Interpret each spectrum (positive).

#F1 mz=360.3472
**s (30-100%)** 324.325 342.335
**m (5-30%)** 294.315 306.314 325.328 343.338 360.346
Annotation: Likely formula C21H45NO3 ([M+H]+, ion C21H46NO3+). Confidence 0.98. Elutes at 5.6 min.
Assigned peaks: 294.315 C20H40N+; 306.314 C21H40N+; 324.325 C21H42NO+; 342.335 C21H44NO2+; 360.346 C21H46NO3+ (precursor)

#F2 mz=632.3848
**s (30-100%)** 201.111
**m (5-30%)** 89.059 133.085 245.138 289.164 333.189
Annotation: Likely formula C28H54O14 ([M+NH4]+, ion C28H58NO14+). Confidence 0.98. Elutes at 5.6 min.
Chance of each structure for C28H54O14 [M+NH4]+: O=C(CCCCCCC(=O)OCCOCCOCCOCCOCCO)OCCOCCOCCOCCOCCO (in silico) (13%); O=C(O)CCCCCCC(=O)OCCOCCOCCOCCOCCOCCOCCOCCOCCOCCO (in silico) (6%); none of these (81%)
Assigned peaks: 89.059 C4H9O2+; 201.111 C10H17O4+; 245.138 C12H21O5+; 289.164 C14H25O6+; 333.189 C16H29O7+

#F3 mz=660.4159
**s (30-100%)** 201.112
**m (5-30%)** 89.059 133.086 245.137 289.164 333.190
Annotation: Likely formula C30H58O14 ([M+NH4]+, ion C30H62NO14+). Confidence 0.96. Elutes at 5.6 min.
Assigned peaks: 89.059 C4H9O2+; 201.112 C10H17O4+; 245.137 C12H21O5+; 289.164 C14H25O6+; 333.190 C16H29O7+

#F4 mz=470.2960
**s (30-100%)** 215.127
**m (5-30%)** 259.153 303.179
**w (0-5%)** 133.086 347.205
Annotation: Likely formula C21H40O10 ([M+NH4]+, ion C21H44NO10+). Confidence 0.98. Elutes at 5.8 min.
Chance of each structure for C21H40O10 [M+NH4]+: O=C(O)CCCCCCCC(=O)OCCOCCOCCOCCOCCOCCO (in silico) (21%); none of these (79%)
Assigned peaks: 215.127 C11H19O4+

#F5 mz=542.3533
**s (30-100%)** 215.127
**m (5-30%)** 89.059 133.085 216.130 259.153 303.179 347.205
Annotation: Likely formula C25H48O11 ([M+NH4]+, ion C25H52NO11+). Confidence 0.94. Elutes at 5.9 min.
Assigned peaks: 89.059 C4H9O2+; 215.127 C11H19O4+; 259.153 C13H23O5+

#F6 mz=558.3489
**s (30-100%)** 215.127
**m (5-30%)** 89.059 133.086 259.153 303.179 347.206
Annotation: Likely formula C25H48O12 ([M+NH4]+, ion C25H52NO12+). Confidence 0.99. Elutes at 5.9 min.
Chance of each structure for C25H48O12 [M+NH4]+: O=C(O)CCCCCCCC(=O)OCCOCCOCCOCCOCCOCCOCCOCCO (in silico) (13%); O=C(CCCCCCCC(=O)OCCOCCOCCOCCO)OCCOCCOCCOCCO (in silico) (9%); none of these (78%)
Assigned peaks: 89.059 C4H9O2+; 215.127 C11H19O4+; 259.153 C13H23O5+; 303.179 C15H27O6+

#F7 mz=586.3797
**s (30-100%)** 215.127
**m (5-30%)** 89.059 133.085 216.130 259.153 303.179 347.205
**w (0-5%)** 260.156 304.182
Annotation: Likely formula C27H52O12 ([M+NH4]+, ion C27H56NO12+). Confidence 0.96. Elutes at 5.9 min.
Assigned peaks: 89.059 C4H9O2+; 215.127 C11H19O4+; 259.153 C13H23O5+; 303.179 C15H27O6+

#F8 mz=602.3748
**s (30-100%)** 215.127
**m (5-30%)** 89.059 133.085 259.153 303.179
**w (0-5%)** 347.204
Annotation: Likely formula C27H52O13 ([M+NH4]+, ion C27H56NO13+). Confidence 0.98. Elutes at 6.0 min.
Chance of each structure for C27H52O13 [M+NH4]+: O=C(O)CCCCCCCC(=O)OCCOCCOCCOCCOCCOCCOCCOCCOCCO (in silico) (15%); O=C(CCCCCCCC(=O)OCCOCCOCCOCCOCCO)OCCOCCOCCOCCO (in silico) (7%); none of these (78%)
Assigned peaks: 89.059 C4H9O2+; 215.127 C11H19O4+; 259.153 C13H23O5+; 303.179 C15H27O6+

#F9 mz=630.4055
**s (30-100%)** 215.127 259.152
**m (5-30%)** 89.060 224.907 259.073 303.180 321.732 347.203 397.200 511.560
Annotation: Likely formula C29H56O13 ([M+NH4]+, ion C29H60NO13+). Confidence 0.91. Elutes at 6.0 min.
Assigned peaks: 89.060 C4H9O2+; 215.127 C11H19O4+; 259.073 C18H11O2+; 259.152 C13H23O5+; 303.180 C15H27O6+

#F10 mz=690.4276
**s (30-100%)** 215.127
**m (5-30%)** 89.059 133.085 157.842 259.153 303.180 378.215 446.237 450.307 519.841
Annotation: Likely formula C31H60O15 ([M+NH4]+, ion C31H64NO15+). Confidence 0.94. Elutes at 6.2 min.
Chance of each structure for C31H60O15 [M+NH4]+: O=C(O)CCCCCCCC(=O)OCCOCCOCCOCCOCCOCCOCCOCCOCCOCCOCCO (in silico) (20%); none of these (80%)
Assigned peaks: 89.059 C4H9O2+; 215.127 C11H19O4+; 259.153 C13H23O5+; 303.180 C15H27O6+

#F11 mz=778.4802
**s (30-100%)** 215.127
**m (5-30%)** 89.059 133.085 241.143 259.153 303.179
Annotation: Likely formula C35H68O17 ([M+NH4]+, ion C35H72NO17+). Confidence 0.99. Elutes at 6.3 min.
Chance of each structure for C35H68O17 [M+NH4]+: O=C(O)CCCCCCCC(=O)OCCOCCOCCOCCOCCOCCOCCOCCOCCOCCOCCOCCOCCO (in silico) (22%); none of these (78%)
Assigned peaks: 89.059 C4H9O2+; 215.127 C11H19O4+; 241.143 C13H21O4+; 259.153 C13H23O5+; 303.179 C15H27O6+

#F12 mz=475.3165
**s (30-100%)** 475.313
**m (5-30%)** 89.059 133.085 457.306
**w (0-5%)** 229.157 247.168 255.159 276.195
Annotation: The ion is C27H43N2O5+. Confidence 0.95. Elutes at 6.4 min.
Chance of each structure for C27H42N2O5 [M+H]+: COc1ccc(CCNC(=O)C(C)C2CCC3(C)CCC(NC(C)=O)C(C)C3C2O)cc1OC (5%); COCCCCC(O)(c1ccccc1OCC1CC1)C1CCCN(C(=O)C2CC(N)C(O)C2)C1 (3%); CC1(O)C2CCC3C(CC4C3CC(=NO)C3CC(O)CCC34C)C2CN2CC(C(=O)O)CCC21 (in silico) (3%); none of these (89%)
Assigned peaks: 229.157 C16H21O+; 247.168 C16H23O2+; 255.159 C14H23O4+; 276.195 C17H26NO2+; 457.306 C27H41N2O4+; 475.313 C27H43N2O5+ (precursor)

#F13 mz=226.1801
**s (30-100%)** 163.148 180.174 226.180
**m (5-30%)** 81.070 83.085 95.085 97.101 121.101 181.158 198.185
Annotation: The ion is C13H24NO2+. Confidence 1.00. Elutes at 6.4 min.
Assigned peaks: 81.070 C6H9+; 83.085 C6H11+; 95.085 C7H11+; 97.101 C7H13+; 121.101 C9H13+; 163.148 C12H19+; 180.174 C12H22N+; 181.158 C12H21O+; 198.185 C12H24NO+; 226.180 C13H24NO2+ (precursor)

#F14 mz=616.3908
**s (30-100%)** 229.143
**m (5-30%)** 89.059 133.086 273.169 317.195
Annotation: Likely formula C28H54O13 ([M+NH4]+, ion C28H58NO13+). Confidence 0.98. Elutes at 6.5 min.
Chance of each structure for C28H54O13 [M+NH4]+: O=C(CCCCCCCCC(=O)OCCOCCOCCOCCOCCO)OCCOCCOCCOCCO (in silico) (9%); O=C(O)CCCCCCCCC(=O)OCCOCCOCCOCCOCCOCCOCCOCCOCCO (in silico) (7%); none of these (84%)
Assigned peaks: 89.059 C4H9O2+; 229.143 C12H21O4+; 273.169 C14H25O5+; 317.195 C16H29O6+

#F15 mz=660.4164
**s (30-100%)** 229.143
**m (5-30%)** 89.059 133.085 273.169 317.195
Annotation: Likely formula C30H58O14 ([M+NH4]+, ion C30H62NO14+). Confidence 0.99. Elutes at 6.6 min.
Chance of each structure for C30H58O14 [M+NH4]+: O=C(CCCCCCCCC(=O)OCCOCCOCCOCCOCCO)OCCOCCOCCOCCOCCO (in silico) (11%); O=C(O)CCCCCCCCC(=O)OCCOCCOCCOCCOCCOCCOCCOCCOCCOCCO (in silico) (5%); none of these (84%)
Assigned peaks: 89.059 C4H9O2+; 229.143 C12H21O4+; 273.169 C14H25O5+; 317.195 C16H29O6+

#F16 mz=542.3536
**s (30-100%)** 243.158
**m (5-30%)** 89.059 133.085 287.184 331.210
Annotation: Likely formula C25H48O11 ([M+NH4]+, ion C25H52NO11+). Confidence 0.97. Elutes at 6.9 min.
Chance of each structure for C25H48O11 [M+NH4]+: O=C(O)CCCCCCCCCC(=O)OCCOCCOCCOCCOCCOCCOCCO (in silico) (16%); none of these (84%)
Assigned peaks: 89.059 C4H9O2+; 243.158 C13H23O4+; 287.184 C15H27O5+

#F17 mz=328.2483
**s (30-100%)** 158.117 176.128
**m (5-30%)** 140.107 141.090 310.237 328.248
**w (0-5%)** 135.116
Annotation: Level 3: C18H33NO4 | [M+H]+ | CC(C)CC1NC(=O)CCCCCCCC(C)OC(=O)CC1O or isomer. Elutes at 7.9 min.
Assigned peaks: 135.116 C10H15+; 140.107 C8H14NO+; 158.117 C8H16NO2+; 176.128 C8H18NO3+; 310.237 C18H32NO3+; 328.248 C18H34NO4+ (precursor)

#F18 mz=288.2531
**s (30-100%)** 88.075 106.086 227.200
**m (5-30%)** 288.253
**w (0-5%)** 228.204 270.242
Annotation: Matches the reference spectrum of Lauryl diethanolamide. Formula C16H33NO3, ion [M+H]+, structure CCCCCCCCCCCC(=O)N(CCO)CCO. Branching and double-bond position are not determined by this spectrum. Compound class: Fatty Acyls. Elutes at 8.6 min.
Assigned peaks: 88.075 C4H10NO+; 106.086 C4H12NO2+; 227.200 C14H27O2+; 270.242 C16H32NO2+; 288.253 C16H34NO3+ (precursor)

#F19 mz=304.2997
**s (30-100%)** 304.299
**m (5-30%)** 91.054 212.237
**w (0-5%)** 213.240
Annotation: Benzododecinium, CCCCCCCCCCCC[N+](C)(C)Cc1ccccc1 or a close isomer (C21H38N, [M]+). Likely class: Benzene and substituted derivatives. Confidence 0.96. Elutes at 8.8 min.
Chance of each structure for C21H38N [M]+: Benzododecinium, CCCCCCCCCCCC[N+](C)(C)Cc1ccccc1 (96%); none of these (4%)
Assigned peaks: 91.054 C7H7+; 212.237 C14H30N+; 304.299 C21H38N+ (precursor)

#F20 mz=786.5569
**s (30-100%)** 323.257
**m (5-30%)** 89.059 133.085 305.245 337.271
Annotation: No confident match or formula. Elutes at 9.1 min.

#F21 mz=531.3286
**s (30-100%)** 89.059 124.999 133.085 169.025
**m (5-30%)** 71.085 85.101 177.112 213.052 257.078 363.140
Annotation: Likely formula C24H51O10P ([M+H]+, ion C24H52O10P+). Likely class: Organic phosphoric acids and derivatives. Confidence 0.97. Elutes at 9.2 min.
Chance of each structure for C24H51O10P [M+H]+: CCCCCCCCCCCCOCCOCCOCCOCCOCCOCCOP(=O)(O)O (in silico) (21%); none of these (79%)
Assigned peaks: 71.085 C5H11+; 85.101 C6H13+; 89.059 C4H9O2+; 124.999 C2H6O4P+; 169.025 C4H10O5P+; 177.112 C8H17O4+; 213.052 C6H14O6P+; 257.078 C8H18O7P+; 363.140 C12H28O10P+

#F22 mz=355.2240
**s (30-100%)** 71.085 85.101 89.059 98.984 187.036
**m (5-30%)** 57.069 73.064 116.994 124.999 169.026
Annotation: Likely formula C16H35O6P ([M+H]+, ion C16H36O6P+). Likely class: Organic phosphoric acids and derivatives. Confidence 0.99. Elutes at 9.2 min.
Chance of each structure for C16H35O6P [M+H]+: 2-(2-dodecoxyethoxy)ethyl dihydrogen phosphate, CCCCCCCCCCCCOCCOCCOP(=O)(O)O (46%); none of these (54%)
Assigned peaks: 57.069 C4H9+; 71.085 C5H11+; 73.064 C4H9O+; 85.101 C6H13+; 89.059 C4H9O2+; 98.984 H4O4P+; 124.999 C2H6O4P+; 169.026 C4H10O5P+; 187.036 C4H12O6P+

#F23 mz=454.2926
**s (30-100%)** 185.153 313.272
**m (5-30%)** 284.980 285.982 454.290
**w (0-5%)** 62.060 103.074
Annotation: [M+H]+ of LPE 16:0, C21H44NO7P (rule-based lipid annotation). Elutes at 9.3 min.
Assigned peaks: 62.060 C2H8NO+; 103.074 C5H11O2+; 185.153 C11H21O2+; 313.272 C19H37O3+; 454.290 C21H45NO7P+ (precursor)

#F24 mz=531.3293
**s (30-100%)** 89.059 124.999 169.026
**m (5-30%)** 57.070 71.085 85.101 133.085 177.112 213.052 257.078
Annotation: Likely formula C24H51O10P ([M+H]+, ion C24H52O10P+). Likely class: Organic phosphoric acids and derivatives. Confidence 0.97. Elutes at 9.6 min.
Chance of each structure for C24H51O10P [M+H]+: CCCCCCCCCCCCOCCOCCOCCOCCOCCOCCOP(=O)(O)O (in silico) (21%); none of these (79%)
Assigned peaks: 57.070 C4H9+; 71.085 C5H11+; 85.101 C6H13+; 89.059 C4H9O2+; 124.999 C2H6O4P+; 169.026 C4H10O5P+; 177.112 C8H17O4+; 213.052 C6H14O6P+; 257.078 C8H18O7P+

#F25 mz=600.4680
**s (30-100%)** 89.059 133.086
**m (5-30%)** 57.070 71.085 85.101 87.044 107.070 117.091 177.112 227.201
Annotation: [M+NH4]+, C30H62O10, C(CCCCCC)CCCCCOCCOCCOCCOCCOCCOCCOCCOCCOCCO, Polidocanol [level 2] Chain, branch and double-bond positions are not determined. Belongs to Organooxygen compounds. Elutes at 10.1 min.
Assigned peaks: 57.070 C4H9+; 71.085 C5H11+; 85.101 C6H13+; 87.044 C4H7O2+; 89.059 C4H9O2+; 107.070 C4H11O3+; 117.091 C6H13O2+; 177.112 C8H17O4+

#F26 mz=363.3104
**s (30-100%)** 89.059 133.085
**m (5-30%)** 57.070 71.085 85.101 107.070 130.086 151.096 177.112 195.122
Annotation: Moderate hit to 3,6,9,12-Tetraoxatetracosan-1-ol, CCCCCCCCCCCCOCCOCCOCCOCCO; C20H42O5 as [M+H]+. The formula is firmer than the structure. The spectrum does not place double bonds or branches. Elutes at 10.2 min.
Assigned peaks: 57.070 C4H9+; 71.085 C5H11+; 85.101 C6H13+; 107.070 C4H11O3+; 151.096 C6H15O4+; 195.122 C8H19O5+

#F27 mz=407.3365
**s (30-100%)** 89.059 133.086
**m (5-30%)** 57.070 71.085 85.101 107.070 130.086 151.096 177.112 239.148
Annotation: Level 2: Laureth-5 | C22H46O6 | [M+H]+ | CCCCCCCCCCCCOCCOCCOCCOCCOCCO The spectrum does not place double bonds or branches. Compound class: Organooxygen compounds. Elutes at 10.2 min.
Assigned peaks: 57.070 C4H9+; 71.085 C5H11+; 85.101 C6H13+; 151.096 C6H15O4+; 239.148 C10H23O6+

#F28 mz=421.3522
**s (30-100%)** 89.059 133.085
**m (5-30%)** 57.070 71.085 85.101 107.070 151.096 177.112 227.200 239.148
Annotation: Likely formula C23H48O6 ([M+H]+, ion C23H49O6+). Likely class: Organooxygen compounds. Confidence 0.98. Elutes at 10.3 min.
Chance of each structure for C23H48O6 [M+H]+: 2-[2-[2-[2-(2-tridecoxyethoxy)ethoxy]ethoxy]ethoxy]ethanol, CCCCCCCCCCCCCOCCOCCOCCOCCOCCO (30%); none of these (70%)
Assigned peaks: 57.070 C4H9+; 71.085 C5H11+; 85.101 C6H13+; 107.070 C4H11O3+; 151.096 C6H15O4+; 227.200 C14H27O2+; 239.148 C10H23O6+

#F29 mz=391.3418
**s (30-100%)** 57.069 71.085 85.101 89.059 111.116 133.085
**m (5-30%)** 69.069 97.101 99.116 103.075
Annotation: Likely formula C22H46O5 ([M+H]+, ion C22H47O5+). Likely class: Organooxygen compounds. Confidence 0.97. Elutes at 10.4 min.
Chance of each structure for C22H46O5 [M+H]+: 2-[2-[2-(2-tetradecoxyethoxy)ethoxy]ethoxy]ethanol, CCCCCCCCCCCCCCOCCOCCOCCOCCO (16%); CCCCCCCCCCCCCOCC(C)OCCOCCOCCO (in silico) (3%); none of these (81%)
Assigned peaks: 57.069 C4H9+; 69.069 C5H9+; 71.085 C5H11+; 85.101 C6H13+; 97.101 C7H13+; 99.116 C7H15+; 103.075 C5H11O2+; 111.116 C8H15+

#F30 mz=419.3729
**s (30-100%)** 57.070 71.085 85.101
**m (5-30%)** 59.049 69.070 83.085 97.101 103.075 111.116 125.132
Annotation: Likely formula C24H50O5 ([M+H]+, ion C24H51O5+). Likely class: Organooxygen compounds. Confidence 0.93. Elutes at 10.9 min.
Chance of each structure for C24H50O5 [M+H]+: CCCCCCCCCCCCOCC(C)OCC(C)OCC(C)OCC(C)O (9%); CCCCCCCCCCCCCOCC(C)OCC(C)OCC(C)OCCO (in silico) (3%); none of these (88%)
Assigned peaks: 57.070 C4H9+; 59.049 C3H7O+; 69.070 C5H9+; 71.085 C5H11+; 83.085 C6H11+; 85.101 C6H13+; 97.101 C7H13+; 103.075 C5H11O2+; 111.116 C8H15+; 125.132 C9H17+

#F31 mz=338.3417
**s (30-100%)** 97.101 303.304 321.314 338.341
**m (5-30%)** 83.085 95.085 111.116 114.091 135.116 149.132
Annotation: [M+H]+ of FA 22:1 amide, C22H43NO; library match, given at the level the spectrum supports. (fatty acid amide). Elutes at 11.5 min.
Assigned peaks: 83.085 C6H11+; 95.085 C7H11+; 97.101 C7H13+; 111.116 C8H15+; 114.091 C6H12NO+; 135.116 C10H15+; 149.132 C11H17+; 303.304 C22H39+; 321.314 C22H41O+; 338.341 C22H44NO+ (precursor)

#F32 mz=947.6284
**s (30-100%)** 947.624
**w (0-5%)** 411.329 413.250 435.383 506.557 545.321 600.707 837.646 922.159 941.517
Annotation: No annotation. Elutes at 11.6 min.

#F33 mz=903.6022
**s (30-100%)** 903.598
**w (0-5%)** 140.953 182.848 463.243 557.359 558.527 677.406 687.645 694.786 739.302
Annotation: No annotation. Elutes at 11.6 min.

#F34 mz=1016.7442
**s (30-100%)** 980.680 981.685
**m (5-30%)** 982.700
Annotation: Unknown. Elutes at 11.7 min.

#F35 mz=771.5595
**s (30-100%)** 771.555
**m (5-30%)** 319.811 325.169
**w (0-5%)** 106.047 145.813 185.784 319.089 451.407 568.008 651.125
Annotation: No annotation. Elutes at 12.3 min.

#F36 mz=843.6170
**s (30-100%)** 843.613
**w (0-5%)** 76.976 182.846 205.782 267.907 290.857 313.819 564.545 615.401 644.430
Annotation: No confident match or formula. Elutes at 13.0 min.

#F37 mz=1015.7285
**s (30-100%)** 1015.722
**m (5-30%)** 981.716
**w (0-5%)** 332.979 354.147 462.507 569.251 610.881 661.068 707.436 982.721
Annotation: No annotation. Elutes at 13.3 min.

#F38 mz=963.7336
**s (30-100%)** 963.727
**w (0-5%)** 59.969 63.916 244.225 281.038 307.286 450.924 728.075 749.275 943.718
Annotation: No annotation. Elutes at 13.9 min.

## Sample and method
Source given for the study: environmental samples
Instrument: LTQ Orbitrap Elite
Extract: PPL solid-phase extraction
Setting: surf zone
Latitude and longitude as deposited: 32.63 N, 117.14 W
Material: seawater or river water
Method: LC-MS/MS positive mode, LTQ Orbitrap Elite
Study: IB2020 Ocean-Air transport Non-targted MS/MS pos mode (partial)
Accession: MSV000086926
